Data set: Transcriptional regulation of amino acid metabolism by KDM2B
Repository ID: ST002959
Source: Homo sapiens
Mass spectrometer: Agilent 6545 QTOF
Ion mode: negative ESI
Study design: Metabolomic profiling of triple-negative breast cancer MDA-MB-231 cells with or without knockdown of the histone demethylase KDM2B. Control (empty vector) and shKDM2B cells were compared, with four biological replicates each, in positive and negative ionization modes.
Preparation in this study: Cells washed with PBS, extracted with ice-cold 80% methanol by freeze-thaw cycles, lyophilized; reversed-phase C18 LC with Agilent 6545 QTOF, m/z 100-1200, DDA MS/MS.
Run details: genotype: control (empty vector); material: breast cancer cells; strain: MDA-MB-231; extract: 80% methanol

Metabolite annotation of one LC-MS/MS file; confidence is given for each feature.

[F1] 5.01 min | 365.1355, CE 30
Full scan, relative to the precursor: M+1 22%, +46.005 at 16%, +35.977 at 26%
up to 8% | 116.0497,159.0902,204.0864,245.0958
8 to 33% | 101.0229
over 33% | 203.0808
C17H21N2O7-; most likely C17H22N2O7 as [M-H]-. No structure assigned. Likely class: Carboxylic acids and derivatives. Estimated probability 0.96.
Chance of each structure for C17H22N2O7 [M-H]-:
1-beta-D-Glucopyranosyl-L-tryptophan, NC(Cc1cn(C2OC(CO)C(O)C(O)C2O)c2ccccc12)C(=O)O, p=0.07
N-(1-Deoxy-1-fructosyl)tryptophan, O=C(O)C(Cc1c[nH]c2ccccc12)NCC1(O)OC(CO)C(O)C1O, p=0.05
NC(Cc1c[nH]c2ccccc12)C(=O)OCC1OC(O)C(O)C(O)C1O, p=0.05
NC(Cc1c[nH]c2ccccc12)C(=O)OCC1OC(O)(CO)C(O)C1O, p=0.03
NC(Cc1c[nH]c2ccccc12)C(=O)OC1C(O)OC(CO)C(O)C1O, p=0.03
other, p=0.77
Fragment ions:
203.0808: C11H11N2O2-
101.0229: C4H5O3-

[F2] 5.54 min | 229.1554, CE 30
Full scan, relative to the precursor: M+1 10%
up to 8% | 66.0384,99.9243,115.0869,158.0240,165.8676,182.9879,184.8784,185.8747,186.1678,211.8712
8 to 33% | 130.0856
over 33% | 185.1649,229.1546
C11H21N2O3-; most likely C11H22N2O3 as [M-H]-. No structure assigned. Likely class: Carboxylic acids and derivatives. Estimated probability 0.99.
Chance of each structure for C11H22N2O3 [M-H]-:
Valylleucine, CC(C)CC(NC(=O)C(N)C(C)C)C(=O)O, p=0.19
ValylIsoleucine, CCC(C)C(NC(=O)C(N)C(C)C)C(=O)O, p=0.10
other, p=0.71
Fragment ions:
229.1546: precursor
185.1649: C10H21N2O- loss of CO2
130.0856: C6H12NO2- loss of C5H9NO
115.0869: C5H11N2O-

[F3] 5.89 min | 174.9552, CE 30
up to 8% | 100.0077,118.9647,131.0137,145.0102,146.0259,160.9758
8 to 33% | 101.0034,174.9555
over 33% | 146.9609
No confident match or formula.

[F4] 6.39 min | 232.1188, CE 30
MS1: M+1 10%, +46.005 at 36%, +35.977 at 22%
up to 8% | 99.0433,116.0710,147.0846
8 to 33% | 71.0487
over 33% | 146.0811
C10H18NO5-; most likely C10H19NO5 as [M-H]-. No structure assigned. Estimated probability 0.98.
Chance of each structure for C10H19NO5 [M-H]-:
Methyl pantothenate, COC(=O)CCNC(=O)C(O)C(C)(C)CO, p=0.45
CC(CNC(=O)C(O)C(C)(C)CO)C(=O)O, p=0.05
Hopantenic acid, CC(C)(CO)C(O)C(=O)NCCCC(=O)O, p=0.04
other, p=0.46
Fragment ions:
146.0811: C6H12NO3- loss of C4H6O2

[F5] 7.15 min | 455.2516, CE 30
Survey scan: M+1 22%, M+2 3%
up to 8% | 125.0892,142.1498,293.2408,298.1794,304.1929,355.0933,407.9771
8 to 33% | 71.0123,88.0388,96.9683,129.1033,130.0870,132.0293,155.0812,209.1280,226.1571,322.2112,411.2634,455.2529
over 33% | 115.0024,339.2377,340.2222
C21H35N4O7-; most likely C21H36N4O7 as [M-H]-. No structure assigned. Estimated probability 0.96.
Fragment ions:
455.2529: precursor
340.2222: C17H30N3O4-
339.2377: C17H31N4O3-
322.2112: C17H28N3O3-
298.1794: C19H24NO2-
209.1280: C11H17N2O2-
155.0812: C7H11N2O2-
132.0293: C4H6NO4-
130.0870: C6H12NO2-
129.1033: C6H13N2O-
115.0024: C4H3O4-
88.0388: C3H6NO2-

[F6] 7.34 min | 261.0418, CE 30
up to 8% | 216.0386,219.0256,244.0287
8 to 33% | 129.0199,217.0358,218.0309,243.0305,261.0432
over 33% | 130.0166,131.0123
No annotation.

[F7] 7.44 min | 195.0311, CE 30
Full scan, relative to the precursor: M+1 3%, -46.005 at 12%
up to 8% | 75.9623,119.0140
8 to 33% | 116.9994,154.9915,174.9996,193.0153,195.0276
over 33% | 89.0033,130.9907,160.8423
Unassigned.

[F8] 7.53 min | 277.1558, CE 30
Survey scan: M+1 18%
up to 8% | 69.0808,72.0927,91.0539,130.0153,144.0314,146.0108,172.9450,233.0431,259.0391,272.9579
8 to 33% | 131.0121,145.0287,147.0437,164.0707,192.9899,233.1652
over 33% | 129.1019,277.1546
The ion is C15H21N2O3-. Likely class: Carboxylic acids and derivatives. Estimated probability 1.00.
Fragment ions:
277.1546: precursor
164.0707: C9H10NO2-
147.0437: C9H7O2-
145.0287: C9H5O2-
129.1019: C6H13N2O-

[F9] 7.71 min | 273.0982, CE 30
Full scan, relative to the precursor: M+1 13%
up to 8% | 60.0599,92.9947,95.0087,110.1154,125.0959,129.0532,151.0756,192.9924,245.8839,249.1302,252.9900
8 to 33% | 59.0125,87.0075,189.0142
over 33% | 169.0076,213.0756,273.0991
The ion is C12H17O7-. Estimated probability 0.98.
Fragment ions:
213.0756: C10H13O5- loss of C2H4O2
151.0756: C9H11O2-
125.0959: C8H13O-
87.0075: C3H3O3-
59.0125: C2H3O2-

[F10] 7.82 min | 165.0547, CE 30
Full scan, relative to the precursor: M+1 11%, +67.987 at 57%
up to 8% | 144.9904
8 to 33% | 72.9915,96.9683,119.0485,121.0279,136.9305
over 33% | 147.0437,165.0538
The ion is C9H9O3-. Likely class: Phenylpropanoic acids. Estimated probability 1.00.
Fragment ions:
165.0538: precursor
147.0437: C9H7O2- loss of H2O
121.0279: C7H5O2- loss of C2H4O
119.0485: C8H7O- loss of CH2O2

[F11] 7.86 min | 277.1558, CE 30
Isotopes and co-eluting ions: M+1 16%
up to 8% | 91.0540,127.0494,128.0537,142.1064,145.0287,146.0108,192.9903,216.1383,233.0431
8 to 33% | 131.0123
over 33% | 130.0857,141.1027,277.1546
The ion is C15H21N2O3-. Likely class: Carboxylic acids and derivatives. Estimated probability 1.00.
Fragment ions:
277.1546: precursor
216.1383: C14H18NO- loss of CH3NO2
145.0287: C9H5O2-
141.1027: C7H13N2O-
130.0857: C6H12NO2-
127.0494: C5H7N2O2-
91.0540: C7H7-

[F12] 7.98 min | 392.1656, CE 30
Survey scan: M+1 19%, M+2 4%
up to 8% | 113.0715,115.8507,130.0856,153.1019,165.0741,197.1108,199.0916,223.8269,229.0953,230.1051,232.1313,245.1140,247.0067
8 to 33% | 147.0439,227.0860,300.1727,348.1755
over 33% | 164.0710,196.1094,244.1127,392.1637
The ion is C19H26N3O4S-. Likely class: Carboxylic acids and derivatives. Estimated probability 0.99.
Fragment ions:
392.1637: precursor
196.1094: C11H16O3-•
164.0710: C9H10NO2-
153.1019: C8H13N2O-
147.0439: C9H7O2-
130.0856: C6H12NO2-

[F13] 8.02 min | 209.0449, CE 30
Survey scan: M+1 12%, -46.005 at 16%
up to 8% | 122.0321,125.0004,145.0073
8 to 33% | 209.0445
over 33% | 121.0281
The ion is C10H9O5-. Estimated probability 0.99.
Fragment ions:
209.0445: precursor
121.0281: C7H5O2- loss of C3H4O3

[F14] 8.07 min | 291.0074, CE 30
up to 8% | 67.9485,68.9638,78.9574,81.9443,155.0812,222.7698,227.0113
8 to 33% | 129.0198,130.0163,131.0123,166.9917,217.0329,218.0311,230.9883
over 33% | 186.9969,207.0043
Unassigned.

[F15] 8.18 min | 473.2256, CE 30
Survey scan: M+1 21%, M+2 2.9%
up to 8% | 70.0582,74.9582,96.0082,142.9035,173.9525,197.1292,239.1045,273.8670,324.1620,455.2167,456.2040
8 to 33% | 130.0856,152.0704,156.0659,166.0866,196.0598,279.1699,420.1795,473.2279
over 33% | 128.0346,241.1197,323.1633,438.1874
C20H33N4O9-; most likely C20H34N4O9 as [M-H]-. No structure assigned. Likely class: Polypeptides. Estimated probability 0.91.
Fragment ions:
279.1699: C15H23N2O3-
241.1197: C14H15N3O-•
196.0598: C9H10NO4-
166.0866: C9H12NO2-
156.0659: C7H10NO3-
152.0704: C8H10NO2-
130.0856: C6H12NO2-
128.0346: C5H6NO3-
96.0082: C4H2NO2-

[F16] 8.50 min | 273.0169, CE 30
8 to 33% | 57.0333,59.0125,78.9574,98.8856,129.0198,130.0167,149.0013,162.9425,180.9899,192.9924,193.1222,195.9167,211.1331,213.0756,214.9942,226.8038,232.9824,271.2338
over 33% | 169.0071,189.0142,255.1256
Not annotated.

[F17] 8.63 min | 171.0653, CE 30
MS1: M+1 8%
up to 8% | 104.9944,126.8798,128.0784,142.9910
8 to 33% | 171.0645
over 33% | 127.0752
C8H11O4-; most likely C8H12O4 as [M-H]-. No structure assigned. Estimated probability 0.99.
Chance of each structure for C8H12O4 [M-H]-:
1,4-Cyclohexanedicarboxylic acid, O=C(O)C1CCC(C(=O)O)CC1, p=0.31
1,3-Cyclohexanedicarboxylic acid, O=C(O)C1CCCC(C(=O)O)C1, p=0.06
cyclohexane-1,1-dicarboxylic acid, O=C(O)C1(C(=O)O)CCCCC1, p=0.05
1,2-Cyclohexanedicarboxylic acid, O=C(O)C1CCCCC1C(=O)O, p=0.04
other, p=0.54
Fragment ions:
171.0645: precursor
127.0752: C7H11O2- loss of CO2

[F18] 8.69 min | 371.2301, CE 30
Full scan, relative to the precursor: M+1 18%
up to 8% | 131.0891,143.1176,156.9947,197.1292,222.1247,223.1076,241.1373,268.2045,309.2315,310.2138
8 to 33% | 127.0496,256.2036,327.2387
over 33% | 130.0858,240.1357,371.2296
The ion is C17H31N4O5-. Estimated probability 0.99.
Fragment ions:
371.2296: precursor
327.2387: C16H31N4O3- loss of CO2
130.0858: C6H12NO2-
127.0496: C5H7N2O2-

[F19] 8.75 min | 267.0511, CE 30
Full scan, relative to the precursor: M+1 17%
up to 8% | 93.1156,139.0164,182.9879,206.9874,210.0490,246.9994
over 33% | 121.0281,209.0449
C12H11O7-; most likely C12H12O7 as [M-H]-. No structure assigned. Estimated probability 0.99.
Chance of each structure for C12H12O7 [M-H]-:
O=C(O)COC(=O)c1ccc(C(=O)OCCO)cc1 (in silico), p=0.14
other, p=0.86
Fragment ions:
209.0449: C10H9O5- loss of C2H2O2
121.0281: C7H5O2-
